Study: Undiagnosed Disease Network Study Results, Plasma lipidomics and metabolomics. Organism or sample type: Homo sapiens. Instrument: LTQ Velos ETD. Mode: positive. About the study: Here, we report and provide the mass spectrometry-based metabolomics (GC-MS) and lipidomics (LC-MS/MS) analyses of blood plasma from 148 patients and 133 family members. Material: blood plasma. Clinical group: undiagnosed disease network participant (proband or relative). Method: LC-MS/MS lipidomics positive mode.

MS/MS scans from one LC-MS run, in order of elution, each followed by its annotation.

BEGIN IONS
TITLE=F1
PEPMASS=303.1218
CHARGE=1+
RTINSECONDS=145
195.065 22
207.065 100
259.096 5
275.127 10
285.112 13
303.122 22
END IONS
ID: Formula only (level 4): C17H18O5, [M+H]+.
Peak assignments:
- 195.065 = C10H11O4+ loss of C7H8O
- 207.065 = C11H11O4+ loss of C6H8O
- 259.096 = C15H15O4+ loss of C2H4O
- 275.127 = C16H19O4+ loss of CO
- 285.112 = C17H17O4+ loss of H2O
- 303.122 = C17H19O5+ (precursor)

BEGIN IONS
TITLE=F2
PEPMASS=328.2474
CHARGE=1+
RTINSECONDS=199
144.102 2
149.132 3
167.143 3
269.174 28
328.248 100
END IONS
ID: Ion formula C18H34NO4+; adduct and structure open. Likely class: Fatty Acyls. (p = 1.00).
Peak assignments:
- 144.102 = C7H14NO2+ loss of C11H20O2
- 149.132 = C11H17+ loss of C7H17NO4
- 167.143 = C11H19O+ loss of C7H15NO3
- 269.174 = C15H25O4+ loss of C3H9N
- 328.248 = C18H34NO4+ (precursor)

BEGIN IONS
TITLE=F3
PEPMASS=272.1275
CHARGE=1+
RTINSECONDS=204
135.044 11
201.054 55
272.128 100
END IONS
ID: Ion formula C16H18NO3+; adduct and structure open. Likely class: Benzodioxoles. (p = 1.00).
Peak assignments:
- 135.044 = C8H7O2+ loss of C8H11NO
- 201.054 = C12H9O3+ loss of C4H9N
- 272.128 = C16H18NO3+ (precursor)

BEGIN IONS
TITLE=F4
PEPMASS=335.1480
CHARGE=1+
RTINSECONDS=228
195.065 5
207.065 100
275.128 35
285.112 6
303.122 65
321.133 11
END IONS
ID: [M+H]+ of C18H22O6; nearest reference O(C)C(=O)CCC(C)=CCc1c(O)c2c(c(C)c1OC)COC2=O, or a close isomer.
Peak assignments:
- 195.065 = C10H11O4+ loss of C8H12O2
- 207.065 = C11H11O4+ loss of C7H12O2
- 275.128 = C16H19O4+ loss of C2H4O2
- 285.112 = C17H17O4+ loss of CH6O2
- 303.122 = C17H19O5+ loss of CH4O
- 321.133 = C17H21O6+ loss of CH2

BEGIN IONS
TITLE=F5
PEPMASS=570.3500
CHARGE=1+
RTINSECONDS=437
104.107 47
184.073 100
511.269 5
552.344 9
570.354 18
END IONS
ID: Lipid LPC 22:5 (C30H52NO7P, [M+H]+); chains and positions are not fixed. (p = 0.91).
Peak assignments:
- 104.107 = C5H14NO+
- 184.073 = C5H15NO4P+
- 552.344 = C30H51NO6P+ loss of H2O
- 570.354 = C30H53NO7P+ (precursor)

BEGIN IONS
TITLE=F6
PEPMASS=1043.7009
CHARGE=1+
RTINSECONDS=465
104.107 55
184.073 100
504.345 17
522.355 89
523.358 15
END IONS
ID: Ion formula C52H105N2O14P2+; adduct and structure open. Likely class: Glycerophospholipids. (p = 0.99).
Peak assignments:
- 104.107 = C5H14NO+
- 184.073 = C5H15NO4P+

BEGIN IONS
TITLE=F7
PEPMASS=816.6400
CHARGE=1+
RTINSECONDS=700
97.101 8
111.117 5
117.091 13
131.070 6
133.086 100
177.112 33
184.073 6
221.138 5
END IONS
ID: C42H90NO13+; most likely C42H86O13 as [M+NH4]+. No structure assigned. Likely class: Organooxygen compounds. (p = 0.93).
Candidates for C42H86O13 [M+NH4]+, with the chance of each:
- CCCCCCCCCCCCCCCCCCOCCOCCOCCOCCOCCOCCOCCOCCOCCOCCOCCOCCO, p=0.49
- something else, p=0.51
Peak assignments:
- 97.101 = C7H13+
- 111.117 = C8H15+
- 117.091 = C6H13O2+
- 131.070 = C6H11O3+
- 133.086 = C6H13O3+
- 177.112 = C8H17O4+
- 221.138 = C10H21O5+

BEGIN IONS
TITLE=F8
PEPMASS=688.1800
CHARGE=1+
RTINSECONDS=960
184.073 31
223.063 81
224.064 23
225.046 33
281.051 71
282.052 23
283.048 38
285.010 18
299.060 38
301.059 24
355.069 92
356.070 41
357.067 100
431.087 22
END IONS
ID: No confident match or formula.

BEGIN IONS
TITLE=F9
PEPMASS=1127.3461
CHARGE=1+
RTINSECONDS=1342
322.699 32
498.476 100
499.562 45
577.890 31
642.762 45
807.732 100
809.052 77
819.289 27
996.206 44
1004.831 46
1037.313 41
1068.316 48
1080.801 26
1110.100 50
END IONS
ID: Unknown.

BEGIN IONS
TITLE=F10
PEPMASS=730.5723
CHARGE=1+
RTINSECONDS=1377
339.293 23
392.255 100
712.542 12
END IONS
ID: Ion formula C41H81NO7P+; adduct and structure open. Likely class: Glycerophospholipids. (p = 0.97).
Peak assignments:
- 392.255 = C19H39NO5P+
- 712.542 = C41H77O7P+•

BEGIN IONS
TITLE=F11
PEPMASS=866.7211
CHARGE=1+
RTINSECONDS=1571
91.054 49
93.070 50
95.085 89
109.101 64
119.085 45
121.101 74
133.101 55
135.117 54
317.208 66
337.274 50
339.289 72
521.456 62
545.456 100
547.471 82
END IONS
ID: Ion formula C55H96NO6+; adduct and structure open. Likely class: Glycerolipids. (p = 1.00).
Peak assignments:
- 91.054 = C7H7+
- 93.070 = C7H9+
- 95.085 = C7H11+
- 109.101 = C8H13+
- 119.085 = C9H11+
- 121.101 = C9H13+
- 133.101 = C10H13+
- 135.117 = C10H15+
- 337.274 = C21H37O3+
- 339.289 = C21H39O3+
- 521.456 = C33H61O4+
- 545.456 = C35H61O4+
- 547.471 = C35H63O4+

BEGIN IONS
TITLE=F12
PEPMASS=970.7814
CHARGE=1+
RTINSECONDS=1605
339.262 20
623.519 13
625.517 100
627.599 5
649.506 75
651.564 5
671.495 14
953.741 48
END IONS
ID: Ion formula C63H104NO6+; adduct and structure open. Likely class: Glycerolipids. (p = 1.00).
Peak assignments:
- 623.519 = C45H67O+
- 625.517 = C41H69O4+
- 649.506 = C42H67NO4+•
